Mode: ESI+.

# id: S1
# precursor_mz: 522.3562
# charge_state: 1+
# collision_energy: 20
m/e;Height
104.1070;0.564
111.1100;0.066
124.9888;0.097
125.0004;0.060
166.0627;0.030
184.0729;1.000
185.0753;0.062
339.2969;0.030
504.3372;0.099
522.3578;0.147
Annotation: [M+H]+ of LPC 18:1, C26H52NO7P (rule-based lipid annotation). The chain is known only by its carbons and double bonds. RT 2.0 min.
Peaks:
  m/z 104.1070 C5H14NO+
  m/z 125.0004 C2H6O4P+
  m/z 184.0729 C5H15NO4P+
  m/z 522.3578 precursor

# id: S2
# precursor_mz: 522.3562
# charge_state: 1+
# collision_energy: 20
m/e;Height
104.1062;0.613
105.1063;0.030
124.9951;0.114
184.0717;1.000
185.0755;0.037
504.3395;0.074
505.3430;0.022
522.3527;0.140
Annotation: Lipid: LPC 18:1 (C26H52NO7P, [M+H]+). RT 2.0 min.
Peaks:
  m/z 104.1062 C5H14NO+
  m/z 522.3527 precursor

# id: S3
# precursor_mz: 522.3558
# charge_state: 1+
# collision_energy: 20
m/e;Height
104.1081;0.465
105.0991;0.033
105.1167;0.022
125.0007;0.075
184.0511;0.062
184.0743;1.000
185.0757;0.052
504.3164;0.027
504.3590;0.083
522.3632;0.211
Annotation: Lipid: LPC 18:1 (C26H52NO7P, [M+H]+). Double-bond position and branching are not determined. RT 2.0 min.
Peaks:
  m/z 104.1081 C5H14NO+
  m/z 125.0007 C2H6O4P+
  m/z 184.0743 C5H15NO4P+

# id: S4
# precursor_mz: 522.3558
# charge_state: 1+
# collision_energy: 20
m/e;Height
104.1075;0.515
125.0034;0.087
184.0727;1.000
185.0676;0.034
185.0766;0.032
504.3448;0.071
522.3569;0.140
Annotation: [M+H]+ of LPC 18:1, C26H52NO7P (rule-based lipid annotation). RT 2.0 min.
Peaks:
  m/z 104.1075 C5H14NO+
  m/z 184.0727 C5H15NO4P+
  m/z 504.3448 C26H51NO6P+ (loss of H2O)
  m/z 522.3569 precursor

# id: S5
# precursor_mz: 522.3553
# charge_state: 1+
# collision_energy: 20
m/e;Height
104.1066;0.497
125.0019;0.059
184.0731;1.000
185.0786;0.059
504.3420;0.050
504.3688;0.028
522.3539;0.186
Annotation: lysophosphatidylcholine; LPC 18:1; C26H52NO7P; [M+H]+. RT 2.1 min.
Peaks:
  m/z 104.1066 C5H14NO+
  m/z 184.0731 C5H15NO4P+
  m/z 504.3420 C26H51NO6P+ (loss of H2O)
  m/z 522.3539 precursor

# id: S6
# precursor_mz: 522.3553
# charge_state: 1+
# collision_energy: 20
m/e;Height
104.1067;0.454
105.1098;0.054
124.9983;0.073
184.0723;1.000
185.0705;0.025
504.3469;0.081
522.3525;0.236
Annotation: Level 3: LPC 18:1 | C26H52NO7P | [M+H]+. The chain is known only by its carbons and double bonds. RT 2.1 min.
Peaks:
  m/z 104.1067 C5H14NO+
  m/z 184.0723 C5H15NO4P+
  m/z 504.3469 C26H51NO6P+ (loss of H2O)
  m/z 522.3525 precursor

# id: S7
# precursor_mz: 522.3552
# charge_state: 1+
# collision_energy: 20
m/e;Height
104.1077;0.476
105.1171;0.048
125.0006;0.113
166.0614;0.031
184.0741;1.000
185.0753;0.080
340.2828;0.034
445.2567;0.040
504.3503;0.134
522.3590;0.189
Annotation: Lipid: LPC 18:1 (C26H52NO7P, [M+H]+). RT 2.1 min.
Peaks:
  m/z 104.1077 C5H14NO+
  m/z 125.0006 C2H6O4P+
  m/z 184.0741 C5H15NO4P+
  m/z 522.3590 precursor

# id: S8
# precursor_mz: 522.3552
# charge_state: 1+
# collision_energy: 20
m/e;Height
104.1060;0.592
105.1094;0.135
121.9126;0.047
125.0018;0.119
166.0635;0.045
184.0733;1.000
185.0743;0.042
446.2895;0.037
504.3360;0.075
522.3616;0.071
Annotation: [M+H]+ of LPC 18:1, C26H52NO7P (rule-based lipid annotation). The chain is known only by its carbons and double bonds. RT 2.1 min.
Peaks:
  m/z 104.1060 C5H14NO+
  m/z 166.0635 C5H13NO3P+
  m/z 184.0733 C5H15NO4P+
  m/z 522.3616 precursor

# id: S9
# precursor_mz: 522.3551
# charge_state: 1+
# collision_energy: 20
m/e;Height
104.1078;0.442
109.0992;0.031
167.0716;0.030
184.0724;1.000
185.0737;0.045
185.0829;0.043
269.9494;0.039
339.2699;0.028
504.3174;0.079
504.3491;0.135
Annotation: lysophosphatidylcholine; LPC 18:1; C26H52NO7P; [M+H]+. RT 2.1 min.
Peaks:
  m/z 104.1078 C5H14NO+
  m/z 184.0724 C5H15NO4P+

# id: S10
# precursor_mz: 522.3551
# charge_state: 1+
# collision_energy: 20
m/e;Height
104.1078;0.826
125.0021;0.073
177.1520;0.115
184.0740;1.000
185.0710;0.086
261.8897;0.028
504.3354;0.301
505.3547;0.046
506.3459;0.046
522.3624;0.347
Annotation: LPC 18:1, C26H52NO7P, [M+H]+; lysophosphatidylcholine by its class-specific fragments. RT 2.1 min.
Peaks:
  m/z 104.1078 C5H14NO+
  m/z 177.1520 C12H19N+•
  m/z 184.0740 C5H15NO4P+

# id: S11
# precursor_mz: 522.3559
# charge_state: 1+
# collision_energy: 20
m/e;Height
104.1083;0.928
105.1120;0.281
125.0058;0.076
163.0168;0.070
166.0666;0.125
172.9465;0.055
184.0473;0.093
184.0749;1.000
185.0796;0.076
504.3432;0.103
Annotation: LPC 18:1, C26H52NO7P, [M+H]+; lysophosphatidylcholine by its class-specific fragments. RT 2.1 min.
Peaks:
  m/z 184.0749 C12H10NO+
  m/z 504.3432 C26H51NO6P+ (loss of H2O)

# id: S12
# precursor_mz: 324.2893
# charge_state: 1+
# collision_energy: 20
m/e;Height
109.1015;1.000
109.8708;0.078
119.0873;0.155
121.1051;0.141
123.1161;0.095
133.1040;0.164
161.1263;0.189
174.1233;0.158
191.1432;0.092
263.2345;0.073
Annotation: The ion is C20H38NO2+. RT 2.1 min.
Peaks:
  m/z 109.1015 C8H13+
  m/z 123.1161 C9H15+

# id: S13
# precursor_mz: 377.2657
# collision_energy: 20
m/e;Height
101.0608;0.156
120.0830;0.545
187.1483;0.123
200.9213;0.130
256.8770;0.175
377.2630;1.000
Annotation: Not annotated. RT 2.4 min.

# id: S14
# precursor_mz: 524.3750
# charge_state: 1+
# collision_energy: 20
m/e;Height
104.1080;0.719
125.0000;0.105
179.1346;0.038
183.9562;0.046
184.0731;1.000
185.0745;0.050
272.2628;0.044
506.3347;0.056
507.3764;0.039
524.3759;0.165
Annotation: The ion is C26H55NO7P+. Likely class: Glycerophospholipids. RT 2.4 min.
Peaks:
  m/z 104.1080 C5H14NO+
  m/z 125.0000 C2H6O4P+
  m/z 184.0731 C5H15NO4P+
  m/z 524.3759 precursor

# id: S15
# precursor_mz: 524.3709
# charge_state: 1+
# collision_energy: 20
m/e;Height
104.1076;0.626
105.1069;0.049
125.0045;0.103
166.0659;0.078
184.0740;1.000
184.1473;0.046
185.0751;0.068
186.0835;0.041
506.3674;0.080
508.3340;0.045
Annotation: Lipid: LPC 18:0 (C26H54NO7P, [M+H]+). RT 2.4 min.
Peaks:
  m/z 104.1076 C5H14NO+
  m/z 166.0659 C12H8N+
  m/z 184.0740 C5H15NO4P+

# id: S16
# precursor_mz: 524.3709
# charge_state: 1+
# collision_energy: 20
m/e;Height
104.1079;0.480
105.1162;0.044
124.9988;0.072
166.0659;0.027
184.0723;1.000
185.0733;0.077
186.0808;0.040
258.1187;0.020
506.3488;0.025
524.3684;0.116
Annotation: Fragments are those of a lysophosphatidylcholine. Mass fits LPC 18:0, C26H54NO7P, as [M+H]+. RT 2.4 min.
Peaks:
  m/z 104.1079 C5H14NO+
  m/z 124.9988 C2H6O4P+
  m/z 184.0723 C5H15NO4P+
  m/z 524.3684 precursor

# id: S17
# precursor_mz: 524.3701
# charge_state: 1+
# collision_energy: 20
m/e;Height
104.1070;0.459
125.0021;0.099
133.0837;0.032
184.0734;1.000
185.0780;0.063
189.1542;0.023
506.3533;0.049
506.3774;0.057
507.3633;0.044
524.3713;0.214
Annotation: LPC 18:0, C26H54NO7P, [M+H]+; lysophosphatidylcholine by its class-specific fragments. Branching and the place of the chain on the backbone are not determined. RT 2.4 min.
Peaks:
  m/z 104.1070 C5H14NO+
  m/z 184.0734 C5H15NO4P+
  m/z 524.3713 precursor

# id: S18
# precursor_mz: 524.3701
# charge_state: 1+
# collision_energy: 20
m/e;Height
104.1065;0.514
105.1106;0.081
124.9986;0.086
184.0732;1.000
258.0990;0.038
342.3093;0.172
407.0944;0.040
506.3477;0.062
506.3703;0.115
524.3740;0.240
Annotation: Fragments are those of a lysophosphatidylcholine. Mass fits LPC 18:0, C26H54NO7P, as [M+H]+. RT 2.4 min.
Peaks:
  m/z 104.1065 C5H14NO+
  m/z 184.0732 C5H15NO4P+
  m/z 524.3740 precursor

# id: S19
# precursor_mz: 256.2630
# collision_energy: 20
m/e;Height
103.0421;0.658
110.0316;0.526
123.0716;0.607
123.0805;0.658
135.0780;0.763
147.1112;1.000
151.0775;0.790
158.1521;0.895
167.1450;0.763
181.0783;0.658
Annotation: No annotation. RT 2.4 min.

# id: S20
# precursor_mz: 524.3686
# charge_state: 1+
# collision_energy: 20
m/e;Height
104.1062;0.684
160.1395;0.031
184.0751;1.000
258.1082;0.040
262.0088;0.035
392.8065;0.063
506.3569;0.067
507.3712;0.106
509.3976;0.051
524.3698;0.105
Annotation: LPC 18:0, C26H54NO7P, [M+H]+; lysophosphatidylcholine by its class-specific fragments. RT 2.4 min.
Peaks:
  m/z 104.1062 C5H14NO+
  m/z 184.0751 C12H10NO+
  m/z 524.3698 precursor

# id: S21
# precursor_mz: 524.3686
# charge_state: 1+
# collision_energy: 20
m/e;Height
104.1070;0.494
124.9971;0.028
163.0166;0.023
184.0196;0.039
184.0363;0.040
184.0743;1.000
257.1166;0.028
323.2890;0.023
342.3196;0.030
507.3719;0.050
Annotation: Lipid: LPC 18:0 (C26H54NO7P, [M+H]+). RT 2.4 min.
Peaks:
  m/z 104.1070 C5H14NO+
  m/z 184.0363 C4H11NO5P+
  m/z 184.0743 C5H15NO4P+

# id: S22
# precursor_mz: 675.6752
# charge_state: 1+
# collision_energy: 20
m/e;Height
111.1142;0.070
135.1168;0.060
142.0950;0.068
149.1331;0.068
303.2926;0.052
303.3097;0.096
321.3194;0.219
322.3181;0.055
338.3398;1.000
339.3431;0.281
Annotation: The ion is C44H87N2O2+. Likely class: Fatty Acyls. RT 3.4 min.
Peaks:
  m/z 135.1168 C10H15+
  m/z 149.1331 C11H17+
  m/z 338.3398 C22H44NO+

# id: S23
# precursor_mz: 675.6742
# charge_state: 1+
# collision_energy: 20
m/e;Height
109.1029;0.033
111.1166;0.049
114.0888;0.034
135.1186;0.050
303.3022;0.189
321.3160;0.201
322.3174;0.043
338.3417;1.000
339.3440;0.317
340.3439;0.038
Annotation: The ion is C44H87N2O2+. Likely class: Fatty Acyls. RT 3.4 min.
Peaks:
  m/z 111.1166 C8H15+
  m/z 303.3022 C17H39N2O2+
  m/z 321.3160 C22H41O+
  m/z 338.3417 C22H44NO+

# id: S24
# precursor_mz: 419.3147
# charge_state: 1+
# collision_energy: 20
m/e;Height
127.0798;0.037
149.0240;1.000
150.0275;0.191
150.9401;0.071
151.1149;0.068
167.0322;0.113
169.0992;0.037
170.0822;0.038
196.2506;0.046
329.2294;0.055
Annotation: Best ion formula, uncertain: C26H43O4+. Likely class: Benzene and substituted derivatives. RT 3.5 min.
Possible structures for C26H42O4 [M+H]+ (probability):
  Diisononyl phthalate, CC(C)CCCCCCOC(=O)c1ccccc1C(=O)OCCCCCCC(C)C 9%
  Dinonyl phthalate, CCCCCCCCCOC(=O)c1ccccc1C(=O)OCCCCCCCCC 6%
  Octyl decyl phthalate, CCCCCCCCCCOC(=O)c1ccccc1C(=O)OCCCCCCCC 5%
  other 80%
Peaks:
  m/z 149.0240 C8H5O3+

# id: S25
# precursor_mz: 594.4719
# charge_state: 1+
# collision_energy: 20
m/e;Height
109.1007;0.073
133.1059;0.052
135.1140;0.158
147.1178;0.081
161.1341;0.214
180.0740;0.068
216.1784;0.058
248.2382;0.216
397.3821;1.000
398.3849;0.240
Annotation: The ion is C35H64NO6+. Likely class: Steroids and steroid derivatives. RT 3.5 min.
Peaks:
  m/z 109.1007 C8H13+
  m/z 147.1178 C11H15+
  m/z 248.2382 C17H30N+
  m/z 397.3821 C29H49+

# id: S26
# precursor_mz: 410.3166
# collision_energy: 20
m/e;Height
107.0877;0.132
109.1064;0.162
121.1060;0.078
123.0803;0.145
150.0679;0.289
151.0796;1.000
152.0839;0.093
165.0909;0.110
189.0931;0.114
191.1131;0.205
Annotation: Unassigned. RT 3.5 min.

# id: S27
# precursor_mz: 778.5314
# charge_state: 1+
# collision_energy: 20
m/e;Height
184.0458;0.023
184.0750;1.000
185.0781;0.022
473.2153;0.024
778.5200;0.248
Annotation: Likely formula C44H76NO8P ([M+H]+, ion C44H77NO8P+). Likely class: Glycerophospholipids. RT 3.7 min.
Peaks:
  m/z 184.0750 C12H10NO+

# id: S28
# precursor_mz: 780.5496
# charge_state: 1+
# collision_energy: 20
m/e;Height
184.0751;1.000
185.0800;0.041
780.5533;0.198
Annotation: Likely formula C44H78NO8P ([M+H]+, ion C44H79NO8P+). Likely class: Glycerophospholipids. RT 3.8 min.
Peaks:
  m/z 184.0751 C12H10NO+
  m/z 780.5533 precursor

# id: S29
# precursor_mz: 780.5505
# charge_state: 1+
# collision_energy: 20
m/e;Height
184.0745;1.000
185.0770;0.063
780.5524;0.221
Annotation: Likely formula C44H78NO8P ([M+H]+, ion C44H79NO8P+). Likely class: Glycerophospholipids. RT 3.8 min.

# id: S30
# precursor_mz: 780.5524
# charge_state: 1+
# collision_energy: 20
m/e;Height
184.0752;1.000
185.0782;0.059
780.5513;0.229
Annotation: Likely formula C44H78NO8P ([M+H]+, ion C44H79NO8P+). Likely class: Glycerophospholipids. RT 3.9 min.
Peaks:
  m/z 184.0752 C12H10NO+
  m/z 780.5513 precursor

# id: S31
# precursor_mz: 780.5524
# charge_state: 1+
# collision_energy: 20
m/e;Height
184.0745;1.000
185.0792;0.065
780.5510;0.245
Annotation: Likely formula C44H78NO8P ([M+H]+, ion C44H79NO8P+). Likely class: Glycerophospholipids. RT 3.9 min.

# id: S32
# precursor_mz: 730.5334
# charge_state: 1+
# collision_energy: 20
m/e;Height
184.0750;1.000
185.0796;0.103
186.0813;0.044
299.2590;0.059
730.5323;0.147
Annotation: [M+H]+ of PC 32:2, C40H76NO8P (rule-based lipid annotation). RT 3.9 min.
Peaks:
  m/z 184.0750 C12H10NO+
  m/z 299.2590 C18H35O3+
  m/z 730.5323 precursor

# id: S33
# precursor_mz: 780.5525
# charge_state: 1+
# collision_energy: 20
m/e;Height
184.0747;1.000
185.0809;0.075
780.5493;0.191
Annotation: phosphatidylcholine; PC 36:5; C44H78NO8P; [M+H]+. Only the total of carbons and double bonds is known. RT 3.9 min.
Peaks:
  m/z 184.0747 C12H10NO+
  m/z 780.5493 precursor

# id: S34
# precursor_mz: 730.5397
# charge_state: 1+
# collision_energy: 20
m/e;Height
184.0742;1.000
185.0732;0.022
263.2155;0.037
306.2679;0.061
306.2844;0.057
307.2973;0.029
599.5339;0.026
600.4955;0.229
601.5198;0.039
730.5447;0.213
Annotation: Lipid: PC 32:2 (C40H76NO8P, [M+H]+). RT 3.9 min.
Peaks:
  m/z 184.0742 C5H15NO4P+
  m/z 730.5447 precursor

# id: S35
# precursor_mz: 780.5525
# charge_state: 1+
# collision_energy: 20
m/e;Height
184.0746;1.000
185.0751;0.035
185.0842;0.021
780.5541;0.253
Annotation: Likely formula C44H78NO8P ([M+H]+, ion C44H79NO8P+). Likely class: Glycerophospholipids. RT 3.9 min.

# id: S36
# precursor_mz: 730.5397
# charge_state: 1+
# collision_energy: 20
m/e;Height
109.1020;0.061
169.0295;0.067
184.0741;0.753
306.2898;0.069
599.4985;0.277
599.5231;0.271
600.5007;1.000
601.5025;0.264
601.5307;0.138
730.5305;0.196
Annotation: phosphatidylcholine; PC 32:2; C40H76NO8P; [M+H]+. RT 3.9 min.
Peaks:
  m/z 109.1020 C8H13+
  m/z 184.0741 C5H15NO4P+
  m/z 600.5007 C38H66NO4+
  m/z 601.5307 C36H74O4P+
  m/z 730.5305 precursor

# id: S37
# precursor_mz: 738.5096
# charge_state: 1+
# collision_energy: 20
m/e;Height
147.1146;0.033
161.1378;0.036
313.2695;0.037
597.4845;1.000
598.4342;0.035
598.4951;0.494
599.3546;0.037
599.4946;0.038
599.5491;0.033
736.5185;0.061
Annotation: [M+H]+ of PE 36:5, C41H72NO8P (rule-based lipid annotation). RT 3.9 min.
Peaks:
  m/z 598.4951 C35H69NO4P+

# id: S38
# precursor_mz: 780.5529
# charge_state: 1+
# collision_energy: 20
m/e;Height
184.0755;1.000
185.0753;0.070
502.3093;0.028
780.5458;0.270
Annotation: Likely formula C44H78NO8P ([M+H]+, ion C44H79NO8P+). Likely class: Glycerophospholipids. RT 3.9 min.
Peaks:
  m/z 184.0755 C12H10NO+
  m/z 780.5458 precursor

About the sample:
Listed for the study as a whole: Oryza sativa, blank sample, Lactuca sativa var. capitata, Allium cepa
Mass spectrometer: Waters Xevo G2 Q-Tof
Run details: cultivar: Norin 61; organism: Triticum aestivum; tissue: Endosperm
Data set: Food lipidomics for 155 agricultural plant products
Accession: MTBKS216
